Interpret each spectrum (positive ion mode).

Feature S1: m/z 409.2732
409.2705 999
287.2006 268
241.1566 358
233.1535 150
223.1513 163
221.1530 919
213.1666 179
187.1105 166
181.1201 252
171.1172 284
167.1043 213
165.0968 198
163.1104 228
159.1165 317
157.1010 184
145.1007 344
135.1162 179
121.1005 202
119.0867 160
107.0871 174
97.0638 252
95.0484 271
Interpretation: Composition C27H37O3+; not identified further. (p = 0.96). Retention time: 534 s.
Peak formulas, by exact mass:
409.2705 C27H37O3+ precursor
287.2006 C19H27O2+
233.1535 C15H21O2+
221.1530 C14H21O2+
187.1105 C13H15O+
171.1172 C13H15+
163.1104 C11H15O+
159.1165 C12H15+
157.1010 C12H13+
145.1007 C11H13+
97.0638 C6H9O+
95.0484 C6H7O+

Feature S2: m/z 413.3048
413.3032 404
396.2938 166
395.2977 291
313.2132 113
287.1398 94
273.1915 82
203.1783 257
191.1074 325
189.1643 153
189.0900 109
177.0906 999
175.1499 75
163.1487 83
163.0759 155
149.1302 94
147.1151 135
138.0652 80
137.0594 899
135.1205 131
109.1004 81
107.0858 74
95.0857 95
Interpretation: Composition C27H41O3+; not identified further. This ion alone may not settle the call. (p = 0.96). Retention time: 574 s.
Peak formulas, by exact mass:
413.3032 C27H41O3+ precursor
203.1783 C15H23+
189.1643 C14H21+
189.0900 C12H13O2+
177.0906 C11H13O2+
163.1487 C12H19+
163.0759 C10H11O2+
137.0594 C8H9O2+
109.1004 C8H13+
107.0858 C8H11+
95.0857 C7H11+

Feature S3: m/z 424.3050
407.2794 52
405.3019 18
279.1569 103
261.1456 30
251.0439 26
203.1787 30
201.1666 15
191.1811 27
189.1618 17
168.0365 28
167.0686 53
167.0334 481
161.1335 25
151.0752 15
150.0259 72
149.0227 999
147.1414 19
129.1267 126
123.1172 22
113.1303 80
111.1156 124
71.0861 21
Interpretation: Ion C24H42NO5+, likely [M+NH4]+ of C24H38O5; structure open. (p = 0.95). Retention time: 573 s.
Peak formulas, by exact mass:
407.2794 C24H39O5+ (NH3 lost)
167.0334 C8H7O4+
149.0227 C8H5O3+
129.1267 C8H17O+
111.1156 C8H15+

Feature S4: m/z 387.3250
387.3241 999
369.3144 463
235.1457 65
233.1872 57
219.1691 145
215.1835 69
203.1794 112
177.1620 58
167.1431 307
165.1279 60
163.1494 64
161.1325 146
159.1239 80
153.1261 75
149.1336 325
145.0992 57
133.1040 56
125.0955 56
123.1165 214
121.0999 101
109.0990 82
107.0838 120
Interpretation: Composition C26H43O2+; not identified further. (p = 0.91). Retention time: 591 s.
Peak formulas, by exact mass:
387.3241 C26H43O2+ precursor
369.3144 C26H41O+ (H2O lost)
203.1794 C15H23+
167.1431 C11H19O+
165.1279 C11H17O+
153.1261 C10H17O+
125.0955 C8H13O+

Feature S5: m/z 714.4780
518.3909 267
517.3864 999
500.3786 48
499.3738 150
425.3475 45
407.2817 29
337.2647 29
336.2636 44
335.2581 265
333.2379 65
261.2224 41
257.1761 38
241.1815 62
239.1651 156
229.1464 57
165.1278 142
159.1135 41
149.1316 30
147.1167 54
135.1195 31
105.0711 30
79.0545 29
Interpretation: Unassigned. Retention time: 546 s.

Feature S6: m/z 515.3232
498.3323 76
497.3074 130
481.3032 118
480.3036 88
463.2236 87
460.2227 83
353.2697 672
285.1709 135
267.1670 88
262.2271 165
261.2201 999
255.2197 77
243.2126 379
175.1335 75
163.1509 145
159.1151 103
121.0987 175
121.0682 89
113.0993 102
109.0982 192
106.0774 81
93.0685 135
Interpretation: No confident match or formula. Retention time: 337 s.

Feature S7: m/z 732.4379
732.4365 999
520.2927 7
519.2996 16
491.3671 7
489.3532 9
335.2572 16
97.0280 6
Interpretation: Unassigned. Retention time: 622 s.

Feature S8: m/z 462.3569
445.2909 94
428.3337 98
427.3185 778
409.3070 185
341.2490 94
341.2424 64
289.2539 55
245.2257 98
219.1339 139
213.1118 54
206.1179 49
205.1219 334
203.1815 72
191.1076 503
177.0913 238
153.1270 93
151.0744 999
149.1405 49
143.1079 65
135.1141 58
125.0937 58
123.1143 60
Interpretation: Composition C28H48NO4+; not identified further. Likely class: Prenol lipids. (p = 0.98). Retention time: 486 s.
Peak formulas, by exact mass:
427.3185 C28H43O3+ (H2O + NH3 lost)
245.2257 C18H29+
213.1118 C11H17O4+
206.1179 C12H16NO2+
205.1219 C13H17O2+
177.0913 C11H13O2+
153.1270 C10H17O+
151.0744 C9H11O2+

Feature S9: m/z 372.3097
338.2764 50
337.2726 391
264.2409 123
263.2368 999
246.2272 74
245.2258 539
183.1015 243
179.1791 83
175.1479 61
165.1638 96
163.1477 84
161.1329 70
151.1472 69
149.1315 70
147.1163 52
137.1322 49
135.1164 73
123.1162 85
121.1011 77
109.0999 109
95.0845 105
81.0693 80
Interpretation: [M+NH4]+ of MG 18:2, C21H38O4. (p = 0.93). Retention time: 557 s.
Peak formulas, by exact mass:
337.2726 C21H37O3+ (H2O + NH3 lost)
263.2368 C18H31O+
245.2258 C18H29+
183.1015 C10H15O3+
179.1791 C13H23+
175.1479 C13H19+
165.1638 C12H21+
163.1477 C12H19+
151.1472 C11H19+
147.1163 C11H15+
137.1322 C10H17+
95.0845 C7H11+
81.0693 C6H9+

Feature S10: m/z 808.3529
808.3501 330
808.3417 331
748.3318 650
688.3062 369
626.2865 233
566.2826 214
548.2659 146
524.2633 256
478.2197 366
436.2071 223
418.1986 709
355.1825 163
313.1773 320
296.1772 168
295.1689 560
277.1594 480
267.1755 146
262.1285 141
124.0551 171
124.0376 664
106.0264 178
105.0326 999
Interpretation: Ion C43H54NO14+, likely [M+H]+ of C43H53NO14; structure open. (p = 0.90). Retention time: 403 s.
Peak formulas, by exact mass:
808.3501 C43H54NO14+ precursor
748.3318 C41H50NO12+ (C2H4O2 lost)
688.3062 C36H48O13+•
566.2826 C40H38O3+•
524.2633 C30H38NO7+
478.2197 C28H32NO6+
436.2071 C23H32O8+•
418.1986 C26H28NO4+
296.1772 C20H24O2+•
295.1689 C20H23O2+
262.1285 C11H20NO6+
105.0326 C7H5O+

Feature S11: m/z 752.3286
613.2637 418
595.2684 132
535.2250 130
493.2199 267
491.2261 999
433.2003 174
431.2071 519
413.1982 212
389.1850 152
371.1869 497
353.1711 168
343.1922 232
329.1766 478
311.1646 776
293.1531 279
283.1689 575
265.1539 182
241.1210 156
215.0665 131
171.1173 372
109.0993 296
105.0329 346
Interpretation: Composition C40H50NO13+; not identified further. (p = 0.97). Retention time: 324 s.
Peak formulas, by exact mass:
613.2637 C33H41O11+
595.2684 C37H39O7+
535.2250 C23H37NO13+•
493.2199 C29H33O7+
491.2261 C26H35O9+
433.2003 C27H29O5+
431.2071 C24H31O7+
413.1982 C27H27NO3+•
371.1869 C25H25NO2+•
343.1922 C24H25NO+•
329.1766 C23H23NO+•
311.1646 C20H23O3+
293.1531 C20H21O2+
283.1689 C19H23O2+
241.1210 C16H17O2+
171.1173 C13H15+
105.0329 C7H5O+

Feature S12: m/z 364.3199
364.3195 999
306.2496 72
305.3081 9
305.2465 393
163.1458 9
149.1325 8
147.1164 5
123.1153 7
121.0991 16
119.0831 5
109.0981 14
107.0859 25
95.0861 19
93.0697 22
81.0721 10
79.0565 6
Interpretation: Ion C23H42NO2+, likely [M]+ of C23H42NO2; structure open. Likely class: Organonitrogen compounds. (p = 0.97). Retention time: 402 s.
Peak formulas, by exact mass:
364.3195 C23H42NO2+ precursor
305.2465 C20H33O2+ (C3H9N lost)
107.0859 C8H11+
95.0861 C7H11+
93.0697 C7H9+

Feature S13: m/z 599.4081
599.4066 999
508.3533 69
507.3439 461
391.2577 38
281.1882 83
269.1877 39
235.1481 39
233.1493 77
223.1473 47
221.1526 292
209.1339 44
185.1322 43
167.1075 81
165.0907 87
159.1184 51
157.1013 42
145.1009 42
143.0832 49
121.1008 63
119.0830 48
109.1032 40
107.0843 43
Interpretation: Composition C40H55O4+; not identified further. (p = 0.95). Retention time: 397 s.
Peak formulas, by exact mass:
599.4066 C40H55O4+ precursor
508.3533 C33H48O4+•
507.3439 C33H47O4+ (C7H8 lost)
281.1882 C20H25O+
235.1481 C18H19+
223.1473 C17H19+
221.1526 C14H21O2+
185.1322 C14H17+
165.0907 C10H13O2+
157.1013 C12H13+
145.1009 C11H13+
107.0843 C8H11+

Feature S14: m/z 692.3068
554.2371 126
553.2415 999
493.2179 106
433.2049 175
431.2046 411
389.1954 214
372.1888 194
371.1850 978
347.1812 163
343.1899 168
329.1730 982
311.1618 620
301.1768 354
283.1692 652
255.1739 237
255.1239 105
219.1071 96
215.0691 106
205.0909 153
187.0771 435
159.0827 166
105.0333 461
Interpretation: Ion C38H46NO11+, likely [M+NH4]+ of C38H42O11; structure open. (p = 0.97). Retention time: 428 s.
Peak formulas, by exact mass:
554.2371 C30H36NO9+
553.2415 C31H37O9+
433.2049 C20H33O10+
431.2046 C24H31O7+
389.1954 C22H29O6+
371.1850 C22H27O5+
343.1899 C21H27O4+
329.1730 C20H25O4+
283.1692 C19H23O2+
255.1739 C18H23O+
255.1239 C16H17NO2+•
215.0691 C13H11O3+
105.0333 C7H5O+

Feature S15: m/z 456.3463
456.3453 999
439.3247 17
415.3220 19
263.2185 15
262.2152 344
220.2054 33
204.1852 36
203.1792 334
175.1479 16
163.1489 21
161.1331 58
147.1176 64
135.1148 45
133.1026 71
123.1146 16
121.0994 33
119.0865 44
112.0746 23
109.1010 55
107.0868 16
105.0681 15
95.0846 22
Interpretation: Composition C29H46NO3+; not identified further. (p = 0.91). Retention time: 485 s.
Peak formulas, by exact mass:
456.3453 C29H46NO3+ precursor
262.2152 C17H28NO+
220.2054 C15H26N+
203.1792 C15H23+
175.1479 C13H19+
112.0746 C6H10NO+
109.1010 C8H13+
95.0846 C7H11+

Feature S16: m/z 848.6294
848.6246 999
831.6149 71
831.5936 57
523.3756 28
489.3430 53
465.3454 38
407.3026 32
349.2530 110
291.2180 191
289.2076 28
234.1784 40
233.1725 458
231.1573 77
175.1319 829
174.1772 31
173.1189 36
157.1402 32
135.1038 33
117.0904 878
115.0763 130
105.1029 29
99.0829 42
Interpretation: Composition C42H90NO15+; not identified further. Likely class: Organooxygen compounds. (p = 0.96). Retention time: 452 s.
Peak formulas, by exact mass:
848.6246 C42H90NO15+ precursor
349.2530 C25H33O+
291.2180 C18H29NO2+•
175.1319 C9H19O3+
117.0904 C6H13O2+

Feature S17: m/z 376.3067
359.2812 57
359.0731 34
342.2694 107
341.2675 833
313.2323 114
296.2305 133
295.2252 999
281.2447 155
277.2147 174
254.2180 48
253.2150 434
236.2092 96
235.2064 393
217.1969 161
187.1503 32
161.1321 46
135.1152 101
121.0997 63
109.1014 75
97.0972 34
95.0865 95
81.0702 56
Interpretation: Ion C20H42NO5+, likely [M+NH4]+ of C20H38O5; structure open. Likely class: Fatty Acyls. (p = 0.98). Retention time: 433 s.
Peak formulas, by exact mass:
341.2675 C20H37O4+ (H2O + NH3 lost)
295.2252 C18H31O3+ (C2H11NO2 lost)
277.2147 C18H29O2+ (C2H13NO3 lost)
109.1014 C8H13+
81.0702 C6H9+

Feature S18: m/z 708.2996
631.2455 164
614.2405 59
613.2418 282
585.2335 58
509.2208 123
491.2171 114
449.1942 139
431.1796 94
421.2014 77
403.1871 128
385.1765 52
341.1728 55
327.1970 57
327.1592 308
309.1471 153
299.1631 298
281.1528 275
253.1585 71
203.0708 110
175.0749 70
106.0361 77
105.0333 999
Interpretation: Ion C38H46NO12+, likely [M+NH4]+ of C38H42O12; structure open. (p = 0.94). Retention time: 419 s.
Peak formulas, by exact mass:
613.2418 C36H37O9+ (C2H9NO3 lost)
585.2335 C31H37O11+
449.1942 C27H29O6+
421.2014 C26H29O5+
341.1728 C21H25O4+
327.1592 C20H23O4+
309.1471 C20H21O3+
299.1631 C19H23O3+
281.1528 C19H21O2+
253.1585 C18H21O+
175.0749 C11H11O2+
105.0333 C7H5O+

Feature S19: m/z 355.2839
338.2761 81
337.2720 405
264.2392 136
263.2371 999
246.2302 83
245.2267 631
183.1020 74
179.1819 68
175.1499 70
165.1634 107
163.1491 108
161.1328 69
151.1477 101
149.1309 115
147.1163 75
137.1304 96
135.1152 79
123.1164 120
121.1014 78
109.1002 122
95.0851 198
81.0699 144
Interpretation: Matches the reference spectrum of MG 18:2: C21H38O4, ion [M+H]+. Double-bond position and branching are not determined. Retention time: 559 s.
Peak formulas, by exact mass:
337.2720 C21H37O3+ (H2O lost)
263.2371 C18H31O+ (C3H8O3 lost)
245.2267 C18H29+
165.1634 C12H21+
151.1477 C11H19+
147.1163 C11H15+
109.1002 C8H13+
95.0851 C7H11+
81.0699 C6H9+

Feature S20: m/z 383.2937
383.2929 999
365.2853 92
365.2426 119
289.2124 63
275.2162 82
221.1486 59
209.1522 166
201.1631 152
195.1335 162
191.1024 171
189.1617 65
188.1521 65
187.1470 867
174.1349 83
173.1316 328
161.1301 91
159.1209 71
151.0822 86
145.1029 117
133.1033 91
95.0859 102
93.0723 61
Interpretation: Composition C26H39O2+; not identified further. (p = 0.99). Retention time: 531 s.
Peak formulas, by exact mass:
383.2929 C26H39O2+ precursor
209.1522 C13H21O2+
201.1631 C15H21+
187.1470 C14H19+
173.1316 C13H17+
95.0859 C7H11+
Structure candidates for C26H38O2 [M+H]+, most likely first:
COC(=O)C=CC(C)C1=CCC2C3CCC4CC(C)CCC4(C)C3=CCC12C, p=0.10
C=C1CCC2C(=CCC3C2CCC2(C)C(C(C)CC=CC(=O)OC)CCC32)C1, p=0.04
something else, p=0.86

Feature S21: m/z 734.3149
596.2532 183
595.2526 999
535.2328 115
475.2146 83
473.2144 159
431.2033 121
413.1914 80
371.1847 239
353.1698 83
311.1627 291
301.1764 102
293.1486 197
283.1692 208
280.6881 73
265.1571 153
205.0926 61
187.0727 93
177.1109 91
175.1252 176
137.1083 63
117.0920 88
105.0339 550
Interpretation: Ion C40H48NO12+, likely [M+NH4]+ of C40H44O12; structure open. (p = 0.96). Retention time: 507 s.
Peak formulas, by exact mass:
595.2526 C33H39O10+
535.2328 C31H35O8+
475.2146 C22H35O11+
473.2144 C26H33O8+
371.1847 C22H27O5+
311.1627 C20H23O3+
283.1692 C19H23O2+
265.1571 C19H21O+
177.1109 C8H17O4+
105.0339 C7H5O+

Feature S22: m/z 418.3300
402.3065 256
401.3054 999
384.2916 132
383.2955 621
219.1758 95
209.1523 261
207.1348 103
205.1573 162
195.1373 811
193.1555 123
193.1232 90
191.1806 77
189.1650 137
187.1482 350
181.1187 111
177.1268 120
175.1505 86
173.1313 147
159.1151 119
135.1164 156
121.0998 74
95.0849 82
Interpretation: Ion C26H44NO3+, likely [M+NH4]+ of C26H40O3; structure open. (p = 0.98). Retention time: 526 s.
Peak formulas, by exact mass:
401.3054 C26H41O3+ (NH3 lost)
209.1523 C13H21O2+
205.1573 C14H21O+
195.1373 C12H19O2+
187.1482 C14H19+
177.1268 C12H17O+
173.1313 C13H17+
95.0849 C7H11+

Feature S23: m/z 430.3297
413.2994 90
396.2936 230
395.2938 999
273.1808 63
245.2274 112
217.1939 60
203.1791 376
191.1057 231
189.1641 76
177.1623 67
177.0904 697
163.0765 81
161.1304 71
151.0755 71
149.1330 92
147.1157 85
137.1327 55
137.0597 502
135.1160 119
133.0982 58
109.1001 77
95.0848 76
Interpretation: Ion C27H44NO3+, likely [M+NH4]+ of C27H40O3; structure open. (p = 0.98). Retention time: 571 s.
Peak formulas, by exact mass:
395.2938 C27H39O2+ (H2O + NH3 lost)
217.1939 C16H25+
203.1791 C15H23+
191.1057 C12H15O2+
189.1641 C14H21+
177.0904 C11H13O2+
151.0755 C9H11O2+
147.1157 C11H15+
137.1327 C10H17+
137.0597 C8H9O2+
109.1001 C8H13+
95.0848 C7H11+
Structure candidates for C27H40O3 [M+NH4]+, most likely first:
CC(C)=CC(O)CC(C)=CCCC(C)=CCCC1(C)CCc2cc(O)cc(C)c2O1, p=0.10
CC(=CCCC1(C)CCc2cc(O)cc(C)c2O1)CCC=C(C)CCC1OC1(C)C, p=0.04
something else, p=0.86

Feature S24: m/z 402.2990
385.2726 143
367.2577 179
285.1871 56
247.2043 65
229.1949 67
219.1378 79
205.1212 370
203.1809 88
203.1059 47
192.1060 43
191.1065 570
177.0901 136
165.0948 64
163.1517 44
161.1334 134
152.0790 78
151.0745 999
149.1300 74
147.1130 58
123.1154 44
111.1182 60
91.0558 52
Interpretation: Composition C25H40NO3+; not identified further. (p = 0.98). Retention time: 583 s.
Peak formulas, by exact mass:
385.2726 C25H37O3+ (NH3 lost)
247.2043 C17H27O+
229.1949 C17H25+
219.1378 C14H19O2+
205.1212 C13H17O2+
203.1059 C13H15O2+
191.1065 C12H15O2+
177.0901 C11H13O2+
151.0745 C9H11O2+

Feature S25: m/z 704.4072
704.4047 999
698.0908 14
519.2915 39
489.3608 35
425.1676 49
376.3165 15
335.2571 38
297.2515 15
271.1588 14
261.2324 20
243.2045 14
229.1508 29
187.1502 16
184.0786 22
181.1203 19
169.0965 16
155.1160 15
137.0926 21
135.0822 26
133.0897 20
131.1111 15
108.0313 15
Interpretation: No confident match or formula. Retention time: 551 s.

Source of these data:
Sample origin: Euphorbia hirta
Mass spectrometer: Maxis II q-TOF
Preparation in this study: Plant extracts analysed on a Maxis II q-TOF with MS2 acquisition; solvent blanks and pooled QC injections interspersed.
Data set: Various plant parts
Tags: Euphorbia, LC-MS
MassIVE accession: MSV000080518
